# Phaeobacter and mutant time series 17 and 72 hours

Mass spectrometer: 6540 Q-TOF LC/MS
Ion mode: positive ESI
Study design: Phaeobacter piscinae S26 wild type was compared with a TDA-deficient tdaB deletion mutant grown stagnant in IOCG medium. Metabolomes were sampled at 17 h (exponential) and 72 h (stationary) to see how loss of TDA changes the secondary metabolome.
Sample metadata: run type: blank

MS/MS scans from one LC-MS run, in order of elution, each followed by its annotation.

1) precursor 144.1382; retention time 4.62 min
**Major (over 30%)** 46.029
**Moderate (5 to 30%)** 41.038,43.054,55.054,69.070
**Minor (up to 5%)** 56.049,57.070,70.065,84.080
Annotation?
C8H18NO+; most likely C8H17NO as [M+H]+. No structure assigned. Confidence 0.96.
Peak formulas, by exact mass: 41.038 C3H5+ (loss of C5H13NO); 43.054 C3H7+ (loss of C5H11NO); 46.029 CH4NO+ (loss of C7H14); 55.054 C4H7+ (loss of C4H11NO); 56.049 C3H6N+ (loss of C5H12O); 69.070 C5H9+ (loss of C3H9NO); 70.065 C4H8N+ (loss of C4H10O); 84.080 C5H10N+ (loss of C3H8O)

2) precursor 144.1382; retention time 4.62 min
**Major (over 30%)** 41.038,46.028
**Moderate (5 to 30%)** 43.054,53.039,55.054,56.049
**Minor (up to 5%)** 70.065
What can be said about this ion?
C8H18NO+; most likely C8H17NO as [M+H]+. No structure assigned. Confidence 0.99.
Peak formulas, by exact mass: 41.038 C3H5+ (loss of C5H13NO); 43.054 C3H7+ (loss of C5H11NO); 46.028 CH4NO+ (loss of C7H14); 53.039 C4H5+ (loss of C4H13NO); 55.054 C4H7+ (loss of C4H11NO); 56.049 C3H6N+ (loss of C5H12O)
Possible structures for C8H17NO [M+H]+ (probability): N-heptylformamide, CCCCCCCNC=O, p=18%; N-[(2S)-heptan-2-yl]formamide, CCCCCC(C)NC=O, p=5%; something else, p=77%

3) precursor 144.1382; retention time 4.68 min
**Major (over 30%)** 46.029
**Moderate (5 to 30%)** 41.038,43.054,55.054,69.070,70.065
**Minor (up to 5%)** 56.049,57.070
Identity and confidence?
C8H18NO+; most likely C8H17NO as [M+H]+. No structure assigned. Confidence 0.96.
Peak formulas, by exact mass: 41.038 C3H5+ (loss of C5H13NO); 43.054 C3H7+ (loss of C5H11NO); 46.029 CH4NO+ (loss of C7H14); 55.054 C4H7+ (loss of C4H11NO); 69.070 C5H9+ (loss of C3H9NO); 70.065 C4H8N+ (loss of C4H10O)

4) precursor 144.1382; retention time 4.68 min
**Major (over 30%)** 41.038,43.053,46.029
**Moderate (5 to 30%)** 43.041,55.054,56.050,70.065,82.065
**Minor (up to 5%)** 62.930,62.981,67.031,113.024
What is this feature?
C8H18NO+; most likely C8H17NO as [M+H]+. No structure assigned. Likely class: Carboxylic acids and derivatives. Confidence 0.99.
Peak formulas, by exact mass: 41.038 C3H5+ (loss of C5H13NO); 43.053 C3H7+ (loss of C5H11NO); 46.029 CH4NO+ (loss of C7H14); 55.054 C4H7+ (loss of C4H11NO); 56.050 C3H6N+ (loss of C5H12O); 70.065 C4H8N+ (loss of C4H10O); 82.065 C5H8N+ (loss of C3H10O)
Possible structures for C8H17NO [M+H]+ (probability): N-heptylformamide, CCCCCCCNC=O, p=18%; N-[(2S)-heptan-2-yl]formamide, CCCCCC(C)NC=O, p=5%; something else, p=77%

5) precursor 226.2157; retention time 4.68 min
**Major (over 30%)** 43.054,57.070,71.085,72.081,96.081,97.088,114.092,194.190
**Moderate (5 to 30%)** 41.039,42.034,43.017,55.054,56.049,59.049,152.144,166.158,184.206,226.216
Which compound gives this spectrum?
Composition C14H28NO+; not identified further. Confidence 1.00.
Peak formulas, by exact mass: 41.039 C3H5+ (loss of C11H23NO); 42.034 C2H4N+ (loss of C12H24O); 43.017 C2H3O+ (loss of C12H25N); 43.054 C3H7+ (loss of C11H21NO); 55.054 C4H7+ (loss of C10H21NO); 56.049 C3H6N+ (loss of C11H22O); 57.070 C4H9+ (loss of C10H19NO); 59.049 C3H7O+ (loss of C11H21N); 71.085 C5H11+ (loss of C9H17NO); 72.081 C4H10N+ (loss of C10H18O); 96.081 C6H10N+ (loss of C8H18O); 114.092 C6H12NO+ (loss of C8H16); 152.144 C10H18N+ (loss of C4H10O); 166.158 C11H20N+ (loss of C3H8O); 184.206 C12H26N+ (loss of C2H2O); 194.190 C13H24N+ (loss of CH4O); 226.216 C14H28NO+ precursor

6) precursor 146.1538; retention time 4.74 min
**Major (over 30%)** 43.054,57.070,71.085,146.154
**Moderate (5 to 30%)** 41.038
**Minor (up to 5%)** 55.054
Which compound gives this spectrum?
Composition C8H20NO+; not identified further. Likely class: Organonitrogen compounds. Confidence 1.00.
Peak formulas, by exact mass: 41.038 C3H5+ (loss of C5H15NO); 43.054 C3H7+ (loss of C5H13NO); 57.070 C4H9+ (loss of C4H11NO); 71.085 C5H11+ (loss of C3H9NO); 146.154 C8H20NO+ precursor

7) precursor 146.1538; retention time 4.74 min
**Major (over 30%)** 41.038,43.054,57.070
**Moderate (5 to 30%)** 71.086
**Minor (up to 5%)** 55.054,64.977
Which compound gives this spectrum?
Composition C8H20NO+; not identified further. Confidence 1.00.
Peak formulas, by exact mass: 41.038 C3H5+ (loss of C5H15NO); 43.054 C3H7+ (loss of C5H13NO); 57.070 C4H9+ (loss of C4H11NO); 71.086 C5H11+ (loss of C3H9NO)

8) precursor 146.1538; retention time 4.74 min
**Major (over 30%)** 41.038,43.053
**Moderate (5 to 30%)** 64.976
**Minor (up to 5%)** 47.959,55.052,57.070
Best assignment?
Composition C8H20NO+; not identified further. Confidence 1.00.
Peak formulas, by exact mass: 41.038 C3H5+ (loss of C5H15NO); 43.053 C3H7+ (loss of C5H13NO)

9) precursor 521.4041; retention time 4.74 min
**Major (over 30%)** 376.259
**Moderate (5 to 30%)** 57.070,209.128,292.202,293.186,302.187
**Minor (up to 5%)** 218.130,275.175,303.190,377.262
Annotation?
Unassigned.

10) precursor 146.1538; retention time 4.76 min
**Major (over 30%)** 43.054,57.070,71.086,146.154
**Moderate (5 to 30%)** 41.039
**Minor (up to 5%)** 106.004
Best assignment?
Composition C8H20NO+; not identified further. Confidence 1.00.
Peak formulas, by exact mass: 41.039 C3H5+ (loss of C5H15NO); 43.054 C3H7+ (loss of C5H13NO); 57.070 C4H9+ (loss of C4H11NO); 71.086 C5H11+ (loss of C3H9NO); 146.154 C8H20NO+ precursor

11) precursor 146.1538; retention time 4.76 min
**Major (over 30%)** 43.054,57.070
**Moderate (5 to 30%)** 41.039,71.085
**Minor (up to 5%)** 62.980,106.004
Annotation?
Composition C8H20NO+; not identified further. Confidence 1.00.
Peak formulas, by exact mass: 41.039 C3H5+ (loss of C5H15NO); 43.054 C3H7+ (loss of C5H13NO); 57.070 C4H9+ (loss of C4H11NO); 71.085 C5H11+ (loss of C3H9NO)

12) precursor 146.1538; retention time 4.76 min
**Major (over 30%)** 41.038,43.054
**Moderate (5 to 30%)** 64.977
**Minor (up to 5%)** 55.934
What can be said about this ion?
Composition C8H20NO+; not identified further. Confidence 1.00.
Peak formulas, by exact mass: 41.038 C3H5+ (loss of C5H15NO); 43.054 C3H7+ (loss of C5H13NO)

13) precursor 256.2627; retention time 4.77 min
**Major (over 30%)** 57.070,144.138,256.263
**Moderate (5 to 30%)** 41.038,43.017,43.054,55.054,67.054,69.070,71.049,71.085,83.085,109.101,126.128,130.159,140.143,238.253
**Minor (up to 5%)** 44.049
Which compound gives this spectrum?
C16H34NO+; most likely C16H33NO as [M+H]+. No structure assigned. Confidence 0.99.
Peak formulas, by exact mass: 41.038 C3H5+; 43.017 C2H3O+; 43.054 C3H7+; 44.049 C2H6N+; 55.054 C4H7+; 57.070 C4H9+ (loss of C12H25NO); 67.054 C5H7+ (loss of C11H27NO); 69.070 C5H9+ (loss of C11H25NO); 71.049 C4H7O+ (loss of C12H27N); 71.085 C5H11+ (loss of C11H23NO); 83.085 C6H11+ (loss of C10H23NO); 109.101 C8H13+ (loss of C8H21NO); 126.128 C8H16N+ (loss of C8H18O); 130.159 C8H20N+ (loss of C8H14O); 140.143 C9H18N+ (loss of C7H16O); 144.138 C8H18NO+ (loss of C8H16); 238.253 C16H32N+ (loss of H2O); 256.263 C16H34NO+ precursor

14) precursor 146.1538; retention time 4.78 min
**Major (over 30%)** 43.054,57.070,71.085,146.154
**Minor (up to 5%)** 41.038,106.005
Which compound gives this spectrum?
Composition C8H20NO+; not identified further. Confidence 1.00.
Peak formulas, by exact mass: 41.038 C3H5+ (loss of C5H15NO); 43.054 C3H7+ (loss of C5H13NO); 57.070 C4H9+ (loss of C4H11NO); 71.085 C5H11+ (loss of C3H9NO); 146.154 C8H20NO+ precursor

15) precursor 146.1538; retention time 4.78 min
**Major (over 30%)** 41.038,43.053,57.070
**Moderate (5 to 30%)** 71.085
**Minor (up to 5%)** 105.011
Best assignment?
Composition C8H20NO+; not identified further. Likely class: Organonitrogen compounds. Confidence 1.00.
Peak formulas, by exact mass: 41.038 C3H5+ (loss of C5H15NO); 43.053 C3H7+ (loss of C5H13NO); 57.070 C4H9+ (loss of C4H11NO); 71.085 C5H11+ (loss of C3H9NO)

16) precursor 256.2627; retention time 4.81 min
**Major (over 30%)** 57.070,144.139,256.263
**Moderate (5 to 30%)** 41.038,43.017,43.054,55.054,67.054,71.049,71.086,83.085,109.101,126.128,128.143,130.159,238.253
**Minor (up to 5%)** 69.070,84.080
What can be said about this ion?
C16H34NO+; most likely C16H33NO as [M+H]+. No structure assigned. Confidence 0.97.
Peak formulas, by exact mass: 41.038 C3H5+; 43.017 C2H3O+; 43.054 C3H7+; 55.054 C4H7+; 57.070 C4H9+ (loss of C12H25NO); 67.054 C5H7+ (loss of C11H27NO); 69.070 C5H9+ (loss of C11H25NO); 71.049 C4H7O+ (loss of C12H27N); 71.086 C5H11+ (loss of C11H23NO); 83.085 C6H11+ (loss of C10H23NO); 84.080 C5H10N+ (loss of C11H24O); 109.101 C8H13+ (loss of C8H21NO); 126.128 C8H16N+ (loss of C8H18O); 128.143 C8H18N+ (loss of C8H16O); 130.159 C8H20N+ (loss of C8H14O); 144.139 C8H18NO+ (loss of C8H16); 238.253 C16H32N+ (loss of H2O); 256.263 C16H34NO+ precursor

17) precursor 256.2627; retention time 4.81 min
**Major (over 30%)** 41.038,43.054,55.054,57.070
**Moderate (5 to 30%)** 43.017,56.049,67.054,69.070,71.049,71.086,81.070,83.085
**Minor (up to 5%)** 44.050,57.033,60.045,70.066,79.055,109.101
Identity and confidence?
C16H34NO+; most likely C16H33NO as [M+H]+. No structure assigned. Confidence 0.95.
Peak formulas, by exact mass: 41.038 C3H5+; 43.017 C2H3O+; 43.054 C3H7+; 44.050 C2H6N+; 55.054 C4H7+; 56.049 C3H6N+; 57.070 C4H9+ (loss of C12H25NO); 67.054 C5H7+ (loss of C11H27NO); 69.070 C5H9+ (loss of C11H25NO); 71.049 C4H7O+ (loss of C12H27N); 71.086 C5H11+ (loss of C11H23NO); 81.070 C6H9+ (loss of C10H25NO); 83.085 C6H11+ (loss of C10H23NO)

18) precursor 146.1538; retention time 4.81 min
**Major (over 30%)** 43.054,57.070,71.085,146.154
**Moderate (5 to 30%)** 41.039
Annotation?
Composition C8H20NO+; not identified further. Likely class: Organonitrogen compounds. Confidence 1.00.
Peak formulas, by exact mass: 41.039 C3H5+ (loss of C5H15NO); 43.054 C3H7+ (loss of C5H13NO); 57.070 C4H9+ (loss of C4H11NO); 71.085 C5H11+ (loss of C3H9NO); 146.154 C8H20NO+ precursor

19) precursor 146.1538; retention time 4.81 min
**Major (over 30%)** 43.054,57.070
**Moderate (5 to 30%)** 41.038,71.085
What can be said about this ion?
Composition C8H20NO+; not identified further. Confidence 1.00.
Peak formulas, by exact mass: 41.038 C3H5+ (loss of C5H15NO); 43.054 C3H7+ (loss of C5H13NO); 57.070 C4H9+ (loss of C4H11NO); 71.085 C5H11+ (loss of C3H9NO)

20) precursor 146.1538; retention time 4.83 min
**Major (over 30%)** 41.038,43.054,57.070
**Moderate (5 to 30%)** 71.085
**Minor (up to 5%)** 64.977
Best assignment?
Composition C8H20NO+; not identified further. Confidence 1.00.
Peak formulas, by exact mass: 41.038 C3H5+ (loss of C5H15NO); 43.054 C3H7+ (loss of C5H13NO); 57.070 C4H9+ (loss of C4H11NO); 71.085 C5H11+ (loss of C3H9NO)

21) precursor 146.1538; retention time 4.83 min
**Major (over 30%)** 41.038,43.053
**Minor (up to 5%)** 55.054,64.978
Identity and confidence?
Composition C8H20NO+; not identified further. Confidence 1.00.
Peak formulas, by exact mass: 41.038 C3H5+ (loss of C5H15NO); 43.053 C3H7+ (loss of C5H13NO)

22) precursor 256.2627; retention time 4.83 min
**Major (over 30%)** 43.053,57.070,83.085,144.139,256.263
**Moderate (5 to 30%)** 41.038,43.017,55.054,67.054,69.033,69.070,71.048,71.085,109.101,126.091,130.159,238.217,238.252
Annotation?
C16H34NO+; most likely C16H33NO as [M+H]+. No structure assigned. Confidence 0.97.
Peak formulas, by exact mass: 41.038 C3H5+; 43.017 C2H3O+; 43.053 C3H7+; 55.054 C4H7+; 57.070 C4H9+ (loss of C12H25NO); 67.054 C5H7+ (loss of C11H27NO); 69.033 C4H5O+ (loss of C12H29N); 69.070 C5H9+ (loss of C11H25NO); 71.048 C4H7O+ (loss of C12H27N); 71.085 C5H11+ (loss of C11H23NO); 83.085 C6H11+ (loss of C10H23NO); 109.101 C8H13+ (loss of C8H21NO); 130.159 C8H20N+ (loss of C8H14O); 144.139 C8H18NO+ (loss of C8H16); 238.252 C16H32N+ (loss of H2O); 256.263 C16H34NO+ precursor

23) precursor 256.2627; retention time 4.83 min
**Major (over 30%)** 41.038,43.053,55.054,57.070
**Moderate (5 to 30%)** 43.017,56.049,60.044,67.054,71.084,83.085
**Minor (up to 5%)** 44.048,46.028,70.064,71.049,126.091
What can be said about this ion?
Composition C16H34NO+; not identified further. Confidence 1.00.
Peak formulas, by exact mass: 41.038 C3H5+; 43.017 C2H3O+; 43.053 C3H7+; 46.028 CH4NO+; 55.054 C4H7+; 56.049 C3H6N+; 57.070 C4H9+ (loss of C12H25NO); 60.044 C2H6NO+ (loss of C14H28); 67.054 C5H7+ (loss of C11H27NO); 71.049 C4H7O+ (loss of C12H27N); 71.084 C5H11+ (loss of C11H23NO); 83.085 C6H11+ (loss of C10H23NO)

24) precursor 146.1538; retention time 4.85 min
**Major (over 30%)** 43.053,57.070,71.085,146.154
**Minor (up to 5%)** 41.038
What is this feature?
Composition C8H20NO+; not identified further. Likely class: Organonitrogen compounds. Confidence 1.00.
Peak formulas, by exact mass: 43.053 C3H7+ (loss of C5H13NO); 57.070 C4H9+ (loss of C4H11NO); 71.085 C5H11+ (loss of C3H9NO); 146.154 C8H20NO+ precursor

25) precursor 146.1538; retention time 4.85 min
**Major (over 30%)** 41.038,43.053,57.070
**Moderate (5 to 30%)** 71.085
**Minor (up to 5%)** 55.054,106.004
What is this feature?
Composition C8H20NO+; not identified further. Confidence 1.00.
Peak formulas, by exact mass: 41.038 C3H5+ (loss of C5H15NO); 43.053 C3H7+ (loss of C5H13NO); 57.070 C4H9+ (loss of C4H11NO); 71.085 C5H11+ (loss of C3H9NO)

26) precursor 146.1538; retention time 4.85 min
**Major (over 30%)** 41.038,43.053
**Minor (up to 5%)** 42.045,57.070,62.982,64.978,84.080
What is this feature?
Composition C8H20NO+; not identified further. Confidence 1.00.
Peak formulas, by exact mass: 41.038 C3H5+ (loss of C5H15NO); 43.053 C3H7+ (loss of C5H13NO)

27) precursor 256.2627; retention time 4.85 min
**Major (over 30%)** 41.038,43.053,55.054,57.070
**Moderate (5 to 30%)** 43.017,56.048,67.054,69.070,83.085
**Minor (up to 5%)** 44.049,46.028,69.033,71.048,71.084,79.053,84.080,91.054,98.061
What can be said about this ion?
Composition C16H34NO+; not identified further. Confidence 1.00.
Peak formulas, by exact mass: 41.038 C3H5+; 43.017 C2H3O+; 43.053 C3H7+; 44.049 C2H6N+; 55.054 C4H7+; 56.048 C3H6N+; 57.070 C4H9+ (loss of C12H25NO); 67.054 C5H7+ (loss of C11H27NO); 69.070 C5H9+ (loss of C11H25NO); 83.085 C6H11+ (loss of C10H23NO)

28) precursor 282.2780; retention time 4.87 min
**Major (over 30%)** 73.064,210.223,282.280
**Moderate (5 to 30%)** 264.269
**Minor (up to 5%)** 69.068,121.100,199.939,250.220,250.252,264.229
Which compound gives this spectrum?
Composition C18H36NO+; not identified further. Confidence 1.00.
Peak formulas, by exact mass: 73.064 C4H9O+; 210.223 C14H28N+ (loss of C4H8O); 250.252 C17H32N+ (loss of CH4O); 264.269 C18H34N+ (loss of H2O); 282.280 C18H36NO+ precursor

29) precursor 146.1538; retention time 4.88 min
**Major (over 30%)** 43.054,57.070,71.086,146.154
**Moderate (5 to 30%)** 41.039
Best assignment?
Composition C8H20NO+; not identified further. Confidence 1.00.
Peak formulas, by exact mass: 41.039 C3H5+ (loss of C5H15NO); 43.054 C3H7+ (loss of C5H13NO); 57.070 C4H9+ (loss of C4H11NO); 71.086 C5H11+ (loss of C3H9NO); 146.154 C8H20NO+ precursor
